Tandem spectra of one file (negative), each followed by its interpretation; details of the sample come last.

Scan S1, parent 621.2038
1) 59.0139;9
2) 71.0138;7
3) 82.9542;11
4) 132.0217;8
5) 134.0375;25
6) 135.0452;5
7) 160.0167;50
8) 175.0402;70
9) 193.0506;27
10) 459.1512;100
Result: Ion C26H37O17-, likely [M-H]- of C26H38O17; structure open. CE 27.5.
Peak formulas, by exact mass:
m/z 459.1512 C20H27O12-
m/z 193.0506 C10H9O4-
m/z 175.0402 C10H7O3-
m/z 135.0452 C8H7O2-
m/z 134.0375 C8H6O2-•
m/z 71.0138 C3H3O2-
m/z 59.0139 C2H3O2-

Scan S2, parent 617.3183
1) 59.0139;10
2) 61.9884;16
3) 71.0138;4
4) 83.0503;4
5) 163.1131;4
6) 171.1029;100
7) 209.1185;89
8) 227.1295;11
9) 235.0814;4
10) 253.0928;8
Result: Ion formula C30H49O13-; adduct and structure open. Likely class: Fatty Acyls. CE 27.5.
Peak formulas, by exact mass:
m/z 253.0928 C9H17O8-
m/z 227.1295 C12H19O4-
m/z 209.1185 C12H17O3-
m/z 171.1029 C9H15O3-
m/z 59.0139 C2H3O2-

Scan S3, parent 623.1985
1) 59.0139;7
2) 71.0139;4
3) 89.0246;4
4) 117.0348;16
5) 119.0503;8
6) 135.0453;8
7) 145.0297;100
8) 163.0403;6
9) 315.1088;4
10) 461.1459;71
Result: Ion C29H35O15-, likely [M-H]- of C29H36O15; structure open. CE 27.5.
Peak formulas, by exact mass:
m/z 461.1459 C23H25O10-
m/z 163.0403 C9H7O3-
m/z 145.0297 C9H5O2-
m/z 135.0453 C8H7O2-
m/z 119.0503 C8H7O-
m/z 117.0348 C8H5O-
m/z 71.0139 C3H3O2-
m/z 59.0139 C2H3O2-

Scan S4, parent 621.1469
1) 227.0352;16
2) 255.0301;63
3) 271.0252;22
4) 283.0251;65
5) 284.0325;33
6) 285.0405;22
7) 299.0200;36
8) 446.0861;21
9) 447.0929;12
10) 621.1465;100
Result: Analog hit: Sinocrassoside C1 | CC1OC(Oc2cc(O)c3c(=O)c(OC4OC(CO)C(O)C(O)C4O)c(-c4ccc(O)cc4)oc3c2O)C(O)C(O)C1O | [M-H]- | delta +12.0000 | +C. Formula C28H30O16, [M-H]-. The link is tentative. CE 27.5.
Peak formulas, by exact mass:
m/z 621.1465 C28H29O16- (precursor)
m/z 447.0929 C21H19O11-
m/z 446.0861 C21H18O11-•
m/z 284.0325 C15H8O6-•
m/z 227.0352 C13H7O4-

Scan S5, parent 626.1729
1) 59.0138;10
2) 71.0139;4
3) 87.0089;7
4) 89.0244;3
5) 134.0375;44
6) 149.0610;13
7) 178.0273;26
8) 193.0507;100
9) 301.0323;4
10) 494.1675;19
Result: Ion C27H32NO16-, likely [M-H]- of C27H33NO16; structure open. CE 27.5.
Peak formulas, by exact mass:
m/z 494.1675 C23H28NO11-
m/z 193.0507 C10H9O4-
m/z 178.0273 C9H6O4-•
m/z 149.0610 C9H9O2-
m/z 134.0375 C8H6O2-•
m/z 87.0089 C3H3O3-
m/z 59.0138 C2H3O2-

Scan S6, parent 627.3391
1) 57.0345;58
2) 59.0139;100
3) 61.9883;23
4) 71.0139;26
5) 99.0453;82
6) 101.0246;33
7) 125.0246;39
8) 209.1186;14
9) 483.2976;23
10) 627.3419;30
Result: Ion formula C32H51O12-; adduct and structure open. CE 27.5.
Peak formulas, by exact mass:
m/z 627.3419 C32H51O12- (precursor)
m/z 483.2976 C26H43O8-
m/z 209.1186 C12H17O3-
m/z 125.0246 C6H5O3-
m/z 101.0246 C4H5O3-
m/z 99.0453 C5H7O2-
m/z 71.0139 C3H3O2-
m/z 59.0139 C2H3O2-
m/z 57.0345 C3H5O-

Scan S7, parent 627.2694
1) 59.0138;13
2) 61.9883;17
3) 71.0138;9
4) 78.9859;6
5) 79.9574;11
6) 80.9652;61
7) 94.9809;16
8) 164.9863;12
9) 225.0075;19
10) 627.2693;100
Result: Ion formula C27H47O14S-; adduct and structure open. CE 27.5.
Peak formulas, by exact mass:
m/z 627.2693 C27H47O14S- (precursor)
m/z 225.0075 C6H9O7S-
m/z 164.9863 C4H5O5S-
m/z 94.9809 CH3O3S-
m/z 80.9652 HO3S-
m/z 78.9859 CH3O2S-
m/z 71.0138 C3H3O2-
m/z 59.0138 C2H3O2-

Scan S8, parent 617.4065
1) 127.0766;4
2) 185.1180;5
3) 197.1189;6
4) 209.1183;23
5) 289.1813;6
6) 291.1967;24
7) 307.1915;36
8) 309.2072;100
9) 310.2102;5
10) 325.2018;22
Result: Ion formula probably C36H57O8-. CE 27.5.
Peak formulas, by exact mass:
m/z 325.2018 C18H29O5-
m/z 309.2072 C18H29O4-
m/z 307.1915 C18H27O4-
m/z 291.1967 C18H27O3-
m/z 289.1813 C18H25O3-
m/z 209.1183 C12H17O3-
m/z 197.1189 C11H17O3-
m/z 185.1180 C10H17O3-
m/z 127.0766 C7H11O2-

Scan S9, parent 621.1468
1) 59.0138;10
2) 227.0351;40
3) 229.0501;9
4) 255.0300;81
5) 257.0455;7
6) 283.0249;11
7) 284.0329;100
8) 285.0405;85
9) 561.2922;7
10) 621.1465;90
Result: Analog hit: kaempferol-3-O-hexoxyl-hexoside | O=c1c(OC2OC(COC3OC(CO)C(O)C(O)C3O)C(O)C(O)C2O)c(-c2ccc(O)cc2)oc2cc(O)cc(O)c12 | [M-H]- | delta +12.0000 | +C. That gives C28H30O16 ([M-H]-). Treat the relationship as a lead only. CE 27.5.
Peak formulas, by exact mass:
m/z 621.1465 C28H29O16- (precursor)
m/z 285.0405 C15H9O6-
m/z 284.0329 C15H8O6-•
m/z 257.0455 C14H9O5-
m/z 229.0501 C13H9O4-
m/z 227.0351 C13H7O4-

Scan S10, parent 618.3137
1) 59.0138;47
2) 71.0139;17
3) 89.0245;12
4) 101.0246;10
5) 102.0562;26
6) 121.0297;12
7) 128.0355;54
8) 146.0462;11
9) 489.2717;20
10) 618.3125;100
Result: Formula only (level 4): ion C29H48NO13-; adduct uncertain. CE 27.5.
Peak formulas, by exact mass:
m/z 618.3125 C29H48NO13- (precursor)
m/z 489.2717 C24H41O10-
m/z 146.0462 C5H8NO4-
m/z 128.0355 C5H6NO3-
m/z 121.0297 C7H5O2-
m/z 102.0562 C4H8NO2-
m/z 101.0246 C4H5O3-
m/z 89.0245 C3H5O3-
m/z 71.0139 C3H3O2-
m/z 59.0138 C2H3O2-

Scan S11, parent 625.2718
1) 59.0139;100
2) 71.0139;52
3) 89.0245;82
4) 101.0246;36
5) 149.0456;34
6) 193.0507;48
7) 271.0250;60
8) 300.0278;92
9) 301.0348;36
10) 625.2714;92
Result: Level 4: C27H45O16-. CE 27.5.
Peak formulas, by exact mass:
m/z 625.2714 C27H45O16- (precursor)
m/z 301.0348 C15H9O7-
m/z 300.0278 C15H8O7-•
m/z 193.0507 C10H9O4-
m/z 149.0456 C5H9O5-
m/z 101.0246 C4H5O3-
m/z 89.0245 C3H5O3-
m/z 71.0139 C3H3O2-
m/z 59.0139 C2H3O2-

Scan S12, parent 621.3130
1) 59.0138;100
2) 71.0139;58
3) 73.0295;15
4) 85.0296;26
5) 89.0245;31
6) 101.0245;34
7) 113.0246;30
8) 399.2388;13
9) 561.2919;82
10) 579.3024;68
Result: Ion formula C29H49O14-; adduct and structure open. CE 27.5.
Peak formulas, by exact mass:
m/z 579.3024 C27H47O13- (loss of C2H2O)
m/z 561.2919 C27H45O12- (loss of C2H4O2)
m/z 399.2388 C21H35O7-
m/z 113.0246 C5H5O3-
m/z 101.0245 C4H5O3-
m/z 89.0245 C3H5O3-
m/z 85.0296 C4H5O2-
m/z 73.0295 C3H5O2-
m/z 71.0139 C3H3O2-
m/z 59.0138 C2H3O2-

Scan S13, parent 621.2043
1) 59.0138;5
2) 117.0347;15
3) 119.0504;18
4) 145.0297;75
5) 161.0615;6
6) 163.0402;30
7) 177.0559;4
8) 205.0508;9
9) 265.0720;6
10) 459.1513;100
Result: Ion formula probably C26H37O17-. CE 27.5.
Peak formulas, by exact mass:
m/z 459.1513 C20H27O12-
m/z 265.0720 C13H13O6-
m/z 205.0508 C11H9O4-
m/z 177.0559 C10H9O3-
m/z 163.0402 C9H7O3-
m/z 161.0615 C10H9O2-
m/z 145.0297 C9H5O2-
m/z 119.0504 C8H7O-
m/z 117.0347 C8H5O-
m/z 59.0138 C2H3O2-

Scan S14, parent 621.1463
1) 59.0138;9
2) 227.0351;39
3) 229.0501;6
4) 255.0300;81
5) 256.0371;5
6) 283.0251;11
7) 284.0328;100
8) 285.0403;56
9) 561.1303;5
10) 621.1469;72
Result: Ion C28H29O16-, likely [M-H]- of C28H30O16; structure open. Likely class: Flavonoids. CE 27.5.
Peak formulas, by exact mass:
m/z 621.1469 C28H29O16- (precursor)
m/z 285.0403 C15H9O6-
m/z 284.0328 C15H8O6-•
m/z 229.0501 C13H9O4-
m/z 227.0351 C13H7O4-
m/z 59.0138 C2H3O2-

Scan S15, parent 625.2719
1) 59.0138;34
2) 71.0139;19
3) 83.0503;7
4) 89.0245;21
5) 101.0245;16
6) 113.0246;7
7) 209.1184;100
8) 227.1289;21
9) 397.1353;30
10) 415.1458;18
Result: Ion formula C27H45O16-; adduct and structure open. CE 27.5.
Peak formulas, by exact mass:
m/z 415.1458 C15H27O13-
m/z 397.1353 C15H25O12-
m/z 227.1289 C12H19O4-
m/z 209.1184 C12H17O3-
m/z 113.0246 C5H5O3-
m/z 101.0245 C4H5O3-
m/z 89.0245 C3H5O3-
m/z 83.0503 C5H7O-
m/z 71.0139 C3H3O2-
m/z 59.0138 C2H3O2-

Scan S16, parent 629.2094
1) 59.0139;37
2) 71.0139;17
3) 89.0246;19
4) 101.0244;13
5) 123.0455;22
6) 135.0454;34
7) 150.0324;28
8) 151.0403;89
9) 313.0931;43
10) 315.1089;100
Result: Ion formula C28H37O16-; adduct and structure open. CE 27.5.
Peak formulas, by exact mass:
m/z 315.1089 C14H19O8-
m/z 313.0931 C14H17O8-
m/z 151.0403 C8H7O3-
m/z 150.0324 C8H6O3-•
m/z 135.0454 C8H7O2-
m/z 123.0455 C7H7O2-
m/z 101.0244 C4H5O3-
m/z 89.0246 C3H5O3-
m/z 71.0139 C3H3O2-
m/z 59.0139 C2H3O2-

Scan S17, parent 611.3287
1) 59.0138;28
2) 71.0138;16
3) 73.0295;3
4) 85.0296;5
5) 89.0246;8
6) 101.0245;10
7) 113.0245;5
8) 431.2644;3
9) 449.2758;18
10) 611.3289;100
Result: Ion formula C28H51O14-; adduct and structure open. CE 27.5.
Peak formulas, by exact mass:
m/z 611.3289 C28H51O14- (precursor)
m/z 449.2758 C22H41O9-
m/z 431.2644 C22H39O8-
m/z 113.0245 C5H5O3-
m/z 101.0245 C4H5O3-
m/z 89.0246 C3H5O3-
m/z 85.0296 C4H5O2-
m/z 73.0295 C3H5O2-
m/z 71.0138 C3H3O2-
m/z 59.0138 C2H3O2-

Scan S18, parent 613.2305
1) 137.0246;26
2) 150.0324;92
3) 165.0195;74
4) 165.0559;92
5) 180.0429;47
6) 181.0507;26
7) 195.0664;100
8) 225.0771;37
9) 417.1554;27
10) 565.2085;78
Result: Ion formula C32H37O12-; adduct and structure open. CE 27.5.
Peak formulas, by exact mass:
m/z 565.2085 C31H33O10- (loss of CH4O2)
m/z 417.1554 C22H25O8-
m/z 225.0771 C11H13O5-
m/z 195.0664 C10H11O4-
m/z 181.0507 C9H9O4-
m/z 180.0429 C9H8O4-•
m/z 165.0559 C9H9O3-
m/z 165.0195 C8H5O4-
m/z 150.0324 C8H6O3-•
m/z 137.0246 C7H5O3-

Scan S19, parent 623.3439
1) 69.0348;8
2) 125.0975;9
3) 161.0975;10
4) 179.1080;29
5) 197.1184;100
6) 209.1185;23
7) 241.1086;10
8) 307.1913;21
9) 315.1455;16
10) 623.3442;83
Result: Ion formula probably C33H51O11-. CE 27.5.
Peak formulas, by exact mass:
m/z 623.3442 C33H51O11- (precursor)
m/z 315.1455 C15H23O7-
m/z 307.1913 C18H27O4-
m/z 241.1086 C12H17O5-
m/z 209.1185 C12H17O3-
m/z 197.1184 C11H17O3-
m/z 179.1080 C11H15O2-
m/z 161.0975 C11H13O-
m/z 125.0975 C8H13O-
m/z 69.0348 C4H5O-

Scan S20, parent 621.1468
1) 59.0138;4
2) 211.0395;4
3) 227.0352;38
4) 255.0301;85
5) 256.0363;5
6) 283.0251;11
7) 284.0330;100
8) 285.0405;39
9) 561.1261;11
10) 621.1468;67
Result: Ion formula C28H29O16-; adduct and structure open. CE 27.5.
Peak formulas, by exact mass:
m/z 621.1468 C28H29O16- (precursor)
m/z 561.1261 C26H25O14- (loss of C2H4O2)
m/z 285.0405 C15H9O6-
m/z 284.0330 C15H8O6-•
m/z 227.0352 C13H7O4-
m/z 59.0138 C2H3O2-

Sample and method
Organism listed for the study: Aconitum carmichaelii
Instrument: Q Exactive
Study: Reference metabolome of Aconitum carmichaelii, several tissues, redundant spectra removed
